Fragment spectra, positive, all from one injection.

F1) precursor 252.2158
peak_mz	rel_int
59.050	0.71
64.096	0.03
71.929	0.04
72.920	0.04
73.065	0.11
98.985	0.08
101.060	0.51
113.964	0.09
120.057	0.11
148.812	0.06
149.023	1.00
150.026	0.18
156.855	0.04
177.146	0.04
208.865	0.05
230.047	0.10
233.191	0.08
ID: Unassigned. Observed at 7.8 min.

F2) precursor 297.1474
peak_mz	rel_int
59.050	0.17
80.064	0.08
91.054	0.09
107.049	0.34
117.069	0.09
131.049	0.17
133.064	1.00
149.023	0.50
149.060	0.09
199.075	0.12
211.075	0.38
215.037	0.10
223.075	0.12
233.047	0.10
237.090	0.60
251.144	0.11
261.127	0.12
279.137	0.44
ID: Ion formula C19H21O3+; adduct and structure open. (p = 1.00). Observed at 7.7 min.
Assigned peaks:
  59.050 C3H7O+
  91.054 C7H7+
  107.049 C7H7O+
  117.069 C9H9+
  131.049 C9H7O+
  133.064 C9H9O+
  149.023 C8H5O3+
  149.060 C9H9O2+
  199.075 C13H11O2+
  211.075 C14H11O2+
  223.075 C15H11O2+
  237.090 C16H13O2+
  251.144 C18H19O+
  261.127 C19H17O+
  279.137 C19H19O2+

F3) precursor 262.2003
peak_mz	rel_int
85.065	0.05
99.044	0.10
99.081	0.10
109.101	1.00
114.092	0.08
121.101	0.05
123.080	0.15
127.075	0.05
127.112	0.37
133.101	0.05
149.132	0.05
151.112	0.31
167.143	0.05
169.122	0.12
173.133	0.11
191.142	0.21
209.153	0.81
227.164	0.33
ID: Likely formula C13H24O4 ([M+NH4]+, ion C13H28NO4+). (p = 0.97). Observed at 7.6 min.
Possible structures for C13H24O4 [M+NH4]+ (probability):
  CC(=O)CCC(O)C1(C)CCC(C(C)(C)O)O1: 11%
  other: 89%
Assigned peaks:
  85.065 C5H9O+
  99.044 C5H7O2+
  99.081 C6H11O+
  109.101 C8H13+
  121.101 C9H13+
  123.080 C8H11O+
  127.075 C7H11O2+
  127.112 C8H15O+
  133.101 C10H13+
  149.132 C11H17+
  151.112 C10H15O+
  167.143 C11H19O+
  169.122 C10H17O2+
  173.133 C13H17+
  191.142 C13H19O+
  209.153 C13H21O2+
  227.164 C13H23O3+

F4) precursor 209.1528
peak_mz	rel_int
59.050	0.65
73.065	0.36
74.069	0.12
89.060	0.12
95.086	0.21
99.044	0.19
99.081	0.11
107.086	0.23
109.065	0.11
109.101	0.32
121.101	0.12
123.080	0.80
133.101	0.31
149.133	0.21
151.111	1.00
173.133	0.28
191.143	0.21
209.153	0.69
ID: Ion formula C13H21O2+; adduct and structure open. (p = 1.00). Observed at 7.6 min.
Assigned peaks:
  59.050 C3H7O+
  73.065 C4H9O+
  95.086 C7H11+
  99.044 C5H7O2+
  99.081 C6H11O+
  107.086 C8H11+
  109.065 C7H9O+
  109.101 C8H13+
  121.101 C9H13+
  123.080 C8H11O+
  133.101 C10H13+
  149.133 C11H17+
  151.111 C10H15O+
  173.133 C13H17+
  191.143 C13H19O+
  209.153 C13H21O2+ precursor

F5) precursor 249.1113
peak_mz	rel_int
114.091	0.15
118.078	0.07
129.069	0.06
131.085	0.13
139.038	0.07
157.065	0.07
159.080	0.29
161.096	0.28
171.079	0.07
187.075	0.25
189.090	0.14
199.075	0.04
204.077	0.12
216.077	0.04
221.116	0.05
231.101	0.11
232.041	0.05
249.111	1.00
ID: Ion formula C14H17O4+; adduct and structure open. May be an in-source fragment. (p = 1.00). Observed at 7.6 min.
Assigned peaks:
  118.078 C9H10+•
  129.069 C10H9+
  131.085 C10H11+
  139.038 C7H7O3+
  157.065 C11H9O+
  159.080 C11H11O+
  161.096 C11H13O+
  171.079 C12H11O+
  187.075 C12H11O2+
  189.090 C12H13O2+
  199.075 C13H11O2+
  204.077 C12H12O3+•
  216.077 C13H12O3+•
  221.116 C13H17O3+
  231.101 C14H15O3+
  249.111 C14H17O4+ precursor

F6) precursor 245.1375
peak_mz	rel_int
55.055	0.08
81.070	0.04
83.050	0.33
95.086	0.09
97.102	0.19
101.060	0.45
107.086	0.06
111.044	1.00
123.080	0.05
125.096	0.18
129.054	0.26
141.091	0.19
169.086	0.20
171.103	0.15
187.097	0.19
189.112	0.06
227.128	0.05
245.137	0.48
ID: Ion formula C12H21O5+; adduct and structure open. (p = 0.99). Observed at 7.7 min.
Assigned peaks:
  55.055 C4H7+
  81.070 C6H9+
  83.050 C5H7O+
  95.086 C7H11+
  97.102 C7H13+
  101.060 C5H9O2+
  107.086 C8H11+
  111.044 C6H7O2+
  123.080 C8H11O+
  125.096 C8H13O+
  129.054 C6H9O3+
  141.091 C8H13O2+
  169.086 C9H13O3+
  171.103 C9H15O3+
  187.097 C9H15O4+
  189.112 C9H17O4+
  227.128 C12H19O4+
  245.137 C12H21O5+ precursor

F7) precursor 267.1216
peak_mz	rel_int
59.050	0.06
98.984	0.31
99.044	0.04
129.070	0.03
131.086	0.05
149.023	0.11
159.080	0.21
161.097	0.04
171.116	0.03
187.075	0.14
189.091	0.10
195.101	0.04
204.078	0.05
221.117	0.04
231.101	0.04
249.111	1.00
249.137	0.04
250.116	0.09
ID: Likely formula C14H18O5 ([M+H]+, ion C14H19O5+). (p = 0.91). Observed at 7.6 min.
Assigned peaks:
  59.050 C3H7O+
  99.044 C5H7O2+
  131.086 C10H11+
  149.023 C8H5O3+
  159.080 C11H11O+
  161.097 C11H13O+
  187.075 C12H11O2+
  189.091 C12H13O2+
  231.101 C14H15O3+
  249.111 C14H17O4+

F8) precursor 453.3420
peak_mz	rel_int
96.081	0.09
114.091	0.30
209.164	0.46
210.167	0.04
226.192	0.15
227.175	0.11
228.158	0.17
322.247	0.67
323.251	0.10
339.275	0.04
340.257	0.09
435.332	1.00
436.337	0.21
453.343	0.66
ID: Ion formula C24H45N4O4+; adduct and structure open. Likely class: Lactams. (p = 0.98). Observed at 7.5 min.
Assigned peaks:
  96.081 C6H10N+
  114.091 C6H12NO+
  209.164 C12H21N2O+
  226.192 C12H24N3O+
  227.175 C12H23N2O2+
  228.158 C12H22NO3+
  322.247 C18H32N3O2+
  339.275 C18H35N4O2+
  340.257 C18H34N3O3+
  435.332 C24H43N4O3+
  453.343 C24H45N4O4+ precursor

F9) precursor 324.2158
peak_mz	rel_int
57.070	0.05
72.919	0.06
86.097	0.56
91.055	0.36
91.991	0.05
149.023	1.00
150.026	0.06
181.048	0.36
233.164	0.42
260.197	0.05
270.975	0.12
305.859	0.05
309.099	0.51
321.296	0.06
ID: Ion formula C18H30NO4+; adduct and structure open. Likely class: Benzene and substituted derivatives. (p = 0.98). Observed at 7.6 min.
Assigned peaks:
  57.070 C4H9+
  91.055 C7H7+
  149.023 C8H5O3+
  181.048 C9H9O4+

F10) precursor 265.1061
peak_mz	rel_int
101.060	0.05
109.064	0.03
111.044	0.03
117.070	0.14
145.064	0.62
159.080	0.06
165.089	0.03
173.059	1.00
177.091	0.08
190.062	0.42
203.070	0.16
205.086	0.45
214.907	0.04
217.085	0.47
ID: Ion formula C14H17O5+; adduct and structure open. (p = 1.00). Observed at 7.6 min.
Assigned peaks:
  101.060 C5H9O2+
  117.070 C9H9+
  145.064 C10H9O+
  159.080 C11H11O+
  173.059 C11H9O2+
  177.091 C11H13O2+
  190.062 C11H10O3+•
  203.070 C12H11O3+
  205.086 C12H13O3+
  217.085 C13H13O3+

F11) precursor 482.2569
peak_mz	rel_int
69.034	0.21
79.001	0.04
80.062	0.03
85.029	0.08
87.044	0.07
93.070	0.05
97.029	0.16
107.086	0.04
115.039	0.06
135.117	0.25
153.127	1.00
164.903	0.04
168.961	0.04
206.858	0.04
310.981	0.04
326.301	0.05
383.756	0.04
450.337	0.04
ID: Likely formula C21H36O11 ([M+NH4]+, ion C21H40NO11+). (p = 0.96). Observed at 7.5 min.
Assigned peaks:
  69.034 C4H5O+
  85.029 C4H5O2+
  87.044 C4H7O2+
  93.070 C7H9+
  97.029 C5H5O2+
  107.086 C8H11+
  115.039 C5H7O3+
  135.117 C10H15+
  153.127 C10H17O+

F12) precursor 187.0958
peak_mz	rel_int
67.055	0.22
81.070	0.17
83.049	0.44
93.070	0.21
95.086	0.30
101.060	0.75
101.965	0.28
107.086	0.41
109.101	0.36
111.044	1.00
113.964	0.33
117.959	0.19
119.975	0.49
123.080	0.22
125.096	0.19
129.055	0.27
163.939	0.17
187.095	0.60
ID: Ion formula C9H15O4+; adduct and structure open. (p = 0.99). Observed at 7.4 min.
Assigned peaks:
  67.055 C5H7+
  81.070 C6H9+
  83.049 C5H7O+
  93.070 C7H9+
  95.086 C7H11+
  101.060 C5H9O2+
  107.086 C8H11+
  109.101 C8H13+
  111.044 C6H7O2+
  123.080 C8H11O+
  125.096 C8H13O+
  129.055 C6H9O3+
  187.095 C9H15O4+ precursor

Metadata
The study covers: Bacteria, Fungi
Acquired on: Q Exactive Plus
Sample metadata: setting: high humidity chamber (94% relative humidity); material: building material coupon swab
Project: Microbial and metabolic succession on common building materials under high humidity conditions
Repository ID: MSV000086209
